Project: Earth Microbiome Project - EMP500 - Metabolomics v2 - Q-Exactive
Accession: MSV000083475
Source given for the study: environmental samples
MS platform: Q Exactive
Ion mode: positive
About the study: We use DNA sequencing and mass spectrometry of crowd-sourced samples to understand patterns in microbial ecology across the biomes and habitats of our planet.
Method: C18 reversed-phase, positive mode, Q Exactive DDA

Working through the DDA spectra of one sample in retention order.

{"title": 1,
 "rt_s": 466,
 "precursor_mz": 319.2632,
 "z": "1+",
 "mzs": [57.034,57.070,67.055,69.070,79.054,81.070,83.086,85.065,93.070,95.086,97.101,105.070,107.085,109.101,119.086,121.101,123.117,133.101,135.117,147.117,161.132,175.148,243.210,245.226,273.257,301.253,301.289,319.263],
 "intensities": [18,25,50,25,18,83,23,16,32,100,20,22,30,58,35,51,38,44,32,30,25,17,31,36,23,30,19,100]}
Composition C21H35O2+; not identified further.
Peak formulas, by exact mass: 57.034 = C3H5O+; 57.070 = C4H9+; 67.055 = C5H7+; 69.070 = C5H9+; 79.054 = C6H7+; 81.070 = C6H9+; 83.086 = C6H11+; 85.065 = C5H9O+; 93.070 = C7H9+; 95.086 = C7H11+; 97.101 = C7H13+; 105.070 = C8H9+; 107.085 = C8H11+; 109.101 = C8H13+; 119.086 = C9H11+; 147.117 = C11H15+; 161.132 = C12H17+; 175.148 = C13H19+; 243.210 = C18H27+ loss of C3H8O2; 245.226 = C18H29+ loss of C3H6O2; 273.257 = C20H33+ loss of CH2O2; 301.253 = C21H33O+ loss of H2O; 319.263 = precursor

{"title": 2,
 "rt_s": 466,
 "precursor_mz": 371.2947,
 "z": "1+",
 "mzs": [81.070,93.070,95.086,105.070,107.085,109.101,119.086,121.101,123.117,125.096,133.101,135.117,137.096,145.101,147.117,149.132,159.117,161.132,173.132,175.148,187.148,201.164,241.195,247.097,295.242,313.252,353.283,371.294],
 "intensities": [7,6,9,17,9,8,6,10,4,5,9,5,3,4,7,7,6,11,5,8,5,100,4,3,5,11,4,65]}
Composition C25H39O2+; not identified further.
Peak formulas, by exact mass: 81.070 = C6H9+; 93.070 = C7H9+; 95.086 = C7H11+; 105.070 = C8H9+; 107.085 = C8H11+; 109.101 = C8H13+; 119.086 = C9H11+; 125.096 = C8H13O+; 145.101 = C11H13+; 147.117 = C11H15+; 149.132 = C11H17+; 159.117 = C12H15+; 161.132 = C12H17+; 173.132 = C13H17+; 175.148 = C13H19+; 187.148 = C14H19+; 201.164 = C15H21+; 241.195 = C18H25+; 295.242 = C22H31+ loss of C3H8O2; 313.252 = C22H33O+ loss of C3H6O; 371.294 = precursor

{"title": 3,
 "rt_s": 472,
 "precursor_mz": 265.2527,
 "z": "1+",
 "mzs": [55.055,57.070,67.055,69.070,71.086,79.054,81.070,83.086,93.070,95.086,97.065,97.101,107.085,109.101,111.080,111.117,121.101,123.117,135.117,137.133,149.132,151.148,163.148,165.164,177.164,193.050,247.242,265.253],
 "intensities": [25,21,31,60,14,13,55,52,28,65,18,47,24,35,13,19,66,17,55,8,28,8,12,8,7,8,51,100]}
Composition C18H33O+; not identified further.
Peak formulas, by exact mass: 55.055 = C4H7+; 57.070 = C4H9+; 67.055 = C5H7+; 69.070 = C5H9+; 71.086 = C5H11+; 79.054 = C6H7+; 81.070 = C6H9+; 83.086 = C6H11+; 93.070 = C7H9+; 95.086 = C7H11+; 97.065 = C6H9O+; 97.101 = C7H13+; 107.085 = C8H11+; 109.101 = C8H13+; 111.080 = C7H11O+; 111.117 = C8H15+; 137.133 = C10H17+; 149.132 = C11H17+; 151.148 = C11H19+; 163.148 = C12H19+; 165.164 = C12H21+; 177.164 = C13H21+ loss of C5H12O; 247.242 = C18H31+ loss of H2O; 265.253 = precursor

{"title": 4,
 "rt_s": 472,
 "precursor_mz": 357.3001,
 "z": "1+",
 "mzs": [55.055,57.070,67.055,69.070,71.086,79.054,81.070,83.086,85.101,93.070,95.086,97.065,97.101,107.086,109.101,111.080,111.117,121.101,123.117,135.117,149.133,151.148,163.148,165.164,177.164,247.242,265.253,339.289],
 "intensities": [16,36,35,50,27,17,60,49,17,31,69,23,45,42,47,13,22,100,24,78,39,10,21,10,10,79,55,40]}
Lipid MG 18:1 (C21H40O4, [M+H]+); chains and positions are not fixed.
Peak formulas, by exact mass: 55.055 = C4H7+; 57.070 = C4H9+; 67.055 = C5H7+; 69.070 = C5H9+; 71.086 = C5H11+; 79.054 = C6H7+; 81.070 = C6H9+; 83.086 = C6H11+; 85.101 = C6H13+; 93.070 = C7H9+; 95.086 = C7H11+; 97.065 = C6H9O+; 97.101 = C7H13+; 107.086 = C8H11+; 109.101 = C8H13+; 111.080 = C7H11O+; 111.117 = C8H15+; 149.133 = C11H17+; 151.148 = C11H19+; 163.148 = C12H19+; 165.164 = C12H21+; 177.164 = C13H21+; 247.242 = C18H31+; 265.253 = C18H33O+ loss of C3H8O3; 339.289 = C21H39O3+ loss of H2O

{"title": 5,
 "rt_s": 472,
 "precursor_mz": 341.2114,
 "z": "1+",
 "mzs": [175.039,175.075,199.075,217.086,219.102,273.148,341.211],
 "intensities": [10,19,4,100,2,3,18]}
Composition C22H29O3+; not identified further.
Peak formulas, by exact mass: 175.039 = C10H7O3+; 175.075 = C11H11O2+; 217.086 = C13H13O3+; 341.211 = precursor

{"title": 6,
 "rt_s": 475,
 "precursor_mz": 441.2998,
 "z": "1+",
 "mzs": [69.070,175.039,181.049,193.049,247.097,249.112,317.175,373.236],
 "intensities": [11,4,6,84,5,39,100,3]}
Composition C28H41O4+; not identified further.
Peak formulas, by exact mass: 69.070 = C5H9+; 181.049 = C9H9O4+; 193.049 = C10H9O4+; 247.097 = C14H15O4+; 249.112 = C14H17O4+; 317.175 = C19H25O4+

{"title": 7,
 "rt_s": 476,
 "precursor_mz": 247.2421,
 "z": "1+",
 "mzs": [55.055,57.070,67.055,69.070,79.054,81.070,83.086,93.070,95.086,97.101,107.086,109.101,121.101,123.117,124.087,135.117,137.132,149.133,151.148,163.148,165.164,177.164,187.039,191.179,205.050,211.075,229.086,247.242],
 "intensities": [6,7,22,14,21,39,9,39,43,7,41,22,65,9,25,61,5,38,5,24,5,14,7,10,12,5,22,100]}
Composition C18H31+; not identified further.
Peak formulas, by exact mass: 55.055 = C4H7+; 57.070 = C4H9+; 67.055 = C5H7+; 69.070 = C5H9+; 79.054 = C6H7+; 81.070 = C6H9+; 83.086 = C6H11+; 93.070 = C7H9+; 95.086 = C7H11+; 97.101 = C7H13+; 107.086 = C8H11+; 109.101 = C8H13+; 137.132 = C10H17+; 149.133 = C11H17+ loss of C7H14; 151.148 = C11H19+ loss of C7H12; 163.148 = C12H19+ loss of C6H12; 165.164 = C12H21+ loss of C6H10; 177.164 = C13H21+ loss of C5H10; 191.179 = C14H23+ loss of C4H8; 247.242 = precursor

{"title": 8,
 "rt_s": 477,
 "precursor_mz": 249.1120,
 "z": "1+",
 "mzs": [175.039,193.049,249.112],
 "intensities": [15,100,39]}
Composition C14H17O4+; not identified further.
Peak formulas, by exact mass: 175.039 = C10H7O3+ loss of C4H10O; 193.049 = C10H9O4+ loss of C4H8; 249.112 = precursor
